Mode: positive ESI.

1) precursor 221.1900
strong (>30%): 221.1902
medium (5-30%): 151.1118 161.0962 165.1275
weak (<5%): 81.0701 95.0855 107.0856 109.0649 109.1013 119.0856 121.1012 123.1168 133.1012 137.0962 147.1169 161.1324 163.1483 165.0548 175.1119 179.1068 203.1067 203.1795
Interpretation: Ion C15H25O+, likely [M+H]+ of C15H24O; structure open. Confidence 0.97. Retention 645 s.
Peak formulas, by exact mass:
  81.0701 = C6H9+
  95.0855 = C7H11+
  107.0856 = C8H11+
  109.0649 = C7H9O+
  109.1013 = C8H13+
  119.0856 = C9H11+
  121.1012 = C9H13+
  123.1168 = C9H15+ loss of C6H10O
  133.1012 = C10H13+ loss of C5H12O
  137.0962 = C9H13O+ loss of C6H12
  147.1169 = C11H15+ loss of C4H10O
  151.1118 = C10H15O+ loss of C5H10
  161.1324 = C12H17+ loss of C3H8O
  163.1483 = C12H19+ loss of C3H6O
  165.1275 = C11H17O+ loss of C4H8
  203.1795 = C15H23+ loss of H2O
  221.1902 = precursor

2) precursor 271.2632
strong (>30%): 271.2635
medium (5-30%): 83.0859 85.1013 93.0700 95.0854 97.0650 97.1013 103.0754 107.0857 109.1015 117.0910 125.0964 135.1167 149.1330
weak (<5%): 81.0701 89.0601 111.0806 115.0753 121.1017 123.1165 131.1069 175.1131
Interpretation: Ion C17H35O2+, likely [M+H]+ of C17H34O2; structure open. Likely class: Fatty Acyls. Confidence 0.96. Retention 733 s.
Candidates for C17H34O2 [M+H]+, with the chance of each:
  Methyl hexadecanoate, CCCCCCCCCCCCCCCC(=O)OC 0.18
  something else 0.82
Peak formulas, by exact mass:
  81.0701 = C6H9+
  83.0859 = C6H11+
  85.1013 = C6H13+
  93.0700 = C7H9+
  95.0854 = C7H11+
  97.0650 = C6H9O+
  97.1013 = C7H13+
  103.0754 = C5H11O2+
  107.0857 = C8H11+
  109.1015 = C8H13+
  111.0806 = C7H11O+
  115.0753 = C6H11O2+
  117.0910 = C6H13O2+
  121.1017 = C9H13+
  123.1165 = C9H15+
  125.0964 = C8H13O+
  131.1069 = C7H15O2+
  135.1167 = C10H15+
  149.1330 = C11H17+
  271.2635 = precursor

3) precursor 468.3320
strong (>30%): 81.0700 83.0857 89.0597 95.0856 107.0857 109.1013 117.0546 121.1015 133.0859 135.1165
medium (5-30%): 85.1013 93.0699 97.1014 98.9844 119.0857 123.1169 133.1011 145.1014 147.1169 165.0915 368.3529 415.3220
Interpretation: Composition C26H46NO6+; not identified further. Confidence 1.00. Retention 661 s.
Peak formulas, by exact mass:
  81.0700 = C6H9+
  83.0857 = C6H11+
  85.1013 = C6H13+
  93.0699 = C7H9+
  95.0856 = C7H11+
  97.1014 = C7H13+
  107.0857 = C8H11+
  109.1013 = C8H13+
  117.0546 = C5H9O3+
  119.0857 = C9H11+
  121.1015 = C9H13+
  123.1169 = C9H15+
  133.1011 = C10H13+
  135.1165 = C10H15+
  145.1014 = C11H13+
  147.1169 = C11H15+
  165.0915 = C10H13O2+
  368.3529 = C23H46NO2+ loss of C3O4

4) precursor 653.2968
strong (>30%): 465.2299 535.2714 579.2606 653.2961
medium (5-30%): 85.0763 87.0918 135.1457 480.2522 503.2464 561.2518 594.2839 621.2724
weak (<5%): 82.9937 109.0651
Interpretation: Ion C37H41N4O7+, likely [M+H]+ of C37H40N4O7; structure open. Likely class: Tetrapyrroles and derivatives. Confidence 0.95. Retention 722 s.
Candidates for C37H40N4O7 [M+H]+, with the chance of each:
  C=Cc1c(C)c2cc3nc(c4c5nc(cc6[nH]c(cc1[nH]2)c(C)c6CC)C(C)=C5C(=O)OC4(OC)C(=O)OC)C(CCC(=O)OC)C3C 0.30
  C=Cc1c2[nH]c(c1C)C=C1N=C(C(=C(O)C(=O)OC)C3=NC(=CC4=NC(=C2)C(C)=C4CC)C(C)=C3C(=O)OC)C(CCC(=O)OC)C1C 0.24
  CCC1=C(C=O)c2cc3[nH]c(cc4nc(c5c6[nH]c(cc1n2)c(C)c6C(=O)C5(OC)C(=O)OC)C(CCC(=O)OC)C4C)c(C)c3CC (in silico) 0.03
  something else 0.43
Peak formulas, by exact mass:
  85.0763 = C4H9N2+
  87.0918 = C4H11N2+
  109.0651 = C7H9O+
  503.2464 = C34H33NO3+•
  535.2714 = C33H35N4O3+
  579.2606 = C34H35N4O5+ loss of C3H6O2
  621.2724 = C36H37N4O6+ loss of CH4O
  653.2961 = precursor

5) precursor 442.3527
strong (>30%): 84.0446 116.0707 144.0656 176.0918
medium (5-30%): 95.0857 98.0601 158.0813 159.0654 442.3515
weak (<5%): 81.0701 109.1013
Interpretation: Ion C25H48NO5+, likely [M+H]+ of C25H47NO5; structure open. Likely class: Carboxylic acids and derivatives. Confidence 1.00. Retention 701 s.
Candidates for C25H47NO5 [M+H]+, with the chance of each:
  dimethyl (2S)-2-(octadecanoylamino)pentanedioate, CCCCCCCCCCCCCCCCCC(=O)NC(CCC(=O)OC)C(=O)OC 0.46
  something else 0.54
Peak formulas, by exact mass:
  81.0701 = C6H9+
  84.0446 = C4H6NO+
  95.0857 = C7H11+
  98.0601 = C5H8NO+
  116.0707 = C5H10NO2+
  144.0656 = C6H10NO3+
  158.0813 = C7H12NO3+
  159.0654 = C7H11O4+
  176.0918 = C7H14NO4+
  442.3515 = precursor

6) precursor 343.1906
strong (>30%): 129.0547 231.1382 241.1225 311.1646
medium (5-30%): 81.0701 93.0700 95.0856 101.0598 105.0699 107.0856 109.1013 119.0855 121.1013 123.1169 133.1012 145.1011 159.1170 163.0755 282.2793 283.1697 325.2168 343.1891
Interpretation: Composition C21H27O4+; not identified further. Confidence 1.00. Retention 631 s.
Peak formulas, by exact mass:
  81.0701 = C6H9+
  93.0700 = C7H9+
  95.0856 = C7H11+
  101.0598 = C5H9O2+
  105.0699 = C8H9+
  107.0856 = C8H11+
  109.1013 = C8H13+
  119.0855 = C9H11+
  121.1013 = C9H13+
  123.1169 = C9H15+
  129.0547 = C6H9O3+
  133.1012 = C10H13+
  145.1011 = C11H13+
  159.1170 = C12H15+
  163.0755 = C10H11O2+
  231.1382 = C15H19O2+
  241.1225 = C16H17O2+
  283.1697 = C19H23O2+ loss of C2H4O2
  311.1646 = C20H23O3+ loss of CH4O
  343.1891 = precursor

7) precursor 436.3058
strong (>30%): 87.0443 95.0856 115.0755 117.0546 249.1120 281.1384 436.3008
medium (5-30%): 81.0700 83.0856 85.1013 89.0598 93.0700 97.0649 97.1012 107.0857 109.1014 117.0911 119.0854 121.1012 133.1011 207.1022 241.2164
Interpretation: No annotation. Retention 664 s.

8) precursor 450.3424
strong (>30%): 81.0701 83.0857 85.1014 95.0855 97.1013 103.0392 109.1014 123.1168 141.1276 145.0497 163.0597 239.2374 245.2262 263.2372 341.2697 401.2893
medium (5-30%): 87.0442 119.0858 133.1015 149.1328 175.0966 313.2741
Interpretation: Ion C23H48NO7+, likely [M+NH4]+ of C23H44O7; structure open. Confidence 0.96. Retention 685 s.
Peak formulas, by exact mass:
  81.0701 = C6H9+
  83.0857 = C6H11+
  85.1014 = C6H13+
  87.0442 = C4H7O2+
  95.0855 = C7H11+
  97.1013 = C7H13+
  103.0392 = C4H7O3+
  109.1014 = C8H13+
  119.0858 = C9H11+
  123.1168 = C9H15+
  133.1015 = C10H13+
  141.1276 = C9H17O+
  145.0497 = C6H9O4+
  149.1328 = C11H17+
  163.0597 = C6H11O5+
  175.0966 = C8H15O4+
  239.2374 = C16H31O+
  245.2262 = C18H29+
  313.2741 = C19H37O3+
  341.2697 = C20H37O4+
  401.2893 = C22H41O6+ loss of CH7NO

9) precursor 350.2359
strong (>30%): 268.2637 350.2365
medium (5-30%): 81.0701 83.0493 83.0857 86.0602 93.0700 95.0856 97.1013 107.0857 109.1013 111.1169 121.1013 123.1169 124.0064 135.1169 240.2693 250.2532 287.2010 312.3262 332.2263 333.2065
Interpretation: Ion C17H36NO4S+, likely [M+H]+ of C17H35NO4S; structure open. Confidence 0.80. Retention 600 s.
Peak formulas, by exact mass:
  81.0701 = C6H9+
  83.0493 = C5H7O+
  83.0857 = C6H11+
  86.0602 = C4H8NO+
  93.0700 = C7H9+
  95.0856 = C7H11+
  97.1013 = C7H13+
  107.0857 = C8H11+
  109.1013 = C8H13+
  111.1169 = C8H15+
  121.1013 = C9H13+
  123.1169 = C9H15+
  124.0064 = C2H6NO3S+
  135.1169 = C10H15+
  240.2693 = C16H34N+
  250.2532 = C17H32N+ loss of H4O4S
  268.2637 = C17H34NO+ loss of H2O3S
  332.2263 = C17H34NO3S+ loss of H2O
  350.2365 = precursor

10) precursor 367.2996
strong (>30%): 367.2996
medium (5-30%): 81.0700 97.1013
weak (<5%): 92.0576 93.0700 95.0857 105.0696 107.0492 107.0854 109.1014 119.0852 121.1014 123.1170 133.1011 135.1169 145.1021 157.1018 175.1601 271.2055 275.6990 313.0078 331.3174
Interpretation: Composition C26H39O+; not identified further. Likely class: Steroids and steroid derivatives. Confidence 1.00. Retention 771 s.
Candidates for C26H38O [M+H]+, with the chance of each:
  CC(C)C=CC(C)C1CCC2C3C=CC4=CC(=O)CCC4(C)C3CCC12C 0.22
  CC(C)C=CC(C)C1CCC2C3C(=O)C=C4C=CCCC4(C)C3CCC12C (in silico) 0.07
  something else 0.71
Peak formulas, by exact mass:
  81.0700 = C6H9+
  93.0700 = C7H9+
  95.0857 = C7H11+
  97.1013 = C7H13+
  105.0696 = C8H9+
  107.0492 = C7H7O+
  107.0854 = C8H11+
  109.1014 = C8H13+
  119.0852 = C9H11+
  121.1014 = C9H13+
  123.1170 = C9H15+
  133.1011 = C10H13+
  135.1169 = C10H15+
  145.1021 = C11H13+
  157.1018 = C12H13+
  271.2055 = C19H27O+ loss of C7H12
  367.2996 = precursor

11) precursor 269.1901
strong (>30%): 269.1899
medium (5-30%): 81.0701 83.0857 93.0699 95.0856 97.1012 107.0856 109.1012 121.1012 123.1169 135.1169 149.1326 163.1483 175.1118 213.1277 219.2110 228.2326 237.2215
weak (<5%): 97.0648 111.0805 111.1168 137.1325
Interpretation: Composition C19H25O+; not identified further. Confidence 1.00. Retention 652 s.
Peak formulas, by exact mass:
  81.0701 = C6H9+
  83.0857 = C6H11+
  93.0699 = C7H9+
  95.0856 = C7H11+
  97.0648 = C6H9O+
  97.1012 = C7H13+
  107.0856 = C8H11+
  109.1012 = C8H13+
  111.0805 = C7H11O+
  111.1168 = C8H15+
  121.1012 = C9H13+
  123.1169 = C9H15+
  135.1169 = C10H15+
  137.1325 = C10H17+
  149.1326 = C11H17+
  163.1483 = C12H19+
  175.1118 = C12H15O+ loss of C7H10
  213.1277 = C15H17O+ loss of C4H8
  269.1899 = precursor

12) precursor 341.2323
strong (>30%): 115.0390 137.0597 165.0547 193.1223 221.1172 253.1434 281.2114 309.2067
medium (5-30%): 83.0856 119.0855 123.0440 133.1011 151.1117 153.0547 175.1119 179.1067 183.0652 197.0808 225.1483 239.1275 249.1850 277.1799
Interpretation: Ion C19H33O5+, likely [M+H]+ of C19H32O5; structure open. Confidence 0.90. Retention 635 s.
Peak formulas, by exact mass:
  83.0856 = C6H11+
  115.0390 = C5H7O3+
  119.0855 = C9H11+
  123.0440 = C7H7O2+
  133.1011 = C10H13+
  137.0597 = C8H9O2+
  151.1117 = C10H15O+
  153.0547 = C8H9O3+
  165.0547 = C9H9O3+
  175.1119 = C12H15O+
  179.1067 = C11H15O2+
  183.0652 = C9H11O4+
  193.1223 = C12H17O2+
  197.0808 = C10H13O4+
  225.1483 = C13H21O3+
  239.1275 = C13H19O4+
  249.1850 = C16H25O2+ loss of C3H8O3
  253.1434 = C14H21O4+ loss of C5H12O
  277.1799 = C17H25O3+ loss of C2H8O2
  281.2114 = C17H29O3+ loss of C2H4O2
  309.2067 = C18H29O4+ loss of CH4O

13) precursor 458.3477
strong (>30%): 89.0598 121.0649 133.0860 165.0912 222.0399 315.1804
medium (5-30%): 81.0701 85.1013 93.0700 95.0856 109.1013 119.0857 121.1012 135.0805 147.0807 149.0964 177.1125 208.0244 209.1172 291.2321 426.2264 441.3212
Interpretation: Composition C25H48NO6+; not identified further. Likely class: Benzene and substituted derivatives. Confidence 1.00. Retention 650 s.
Peak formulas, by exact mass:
  81.0701 = C6H9+
  85.1013 = C6H13+
  93.0700 = C7H9+
  95.0856 = C7H11+
  109.1013 = C8H13+
  119.0857 = C9H11+
  121.0649 = C8H9O+
  121.1012 = C9H13+
  135.0805 = C9H11O+
  147.0807 = C10H11O+
  149.0964 = C10H13O+
  165.0912 = C10H13O2+
  209.1172 = C12H17O3+
  315.1804 = C16H27O6+
  441.3212 = C25H45O6+ loss of NH3

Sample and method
Source given for the study: environmental samples
Instrument: Q Exactive
Material: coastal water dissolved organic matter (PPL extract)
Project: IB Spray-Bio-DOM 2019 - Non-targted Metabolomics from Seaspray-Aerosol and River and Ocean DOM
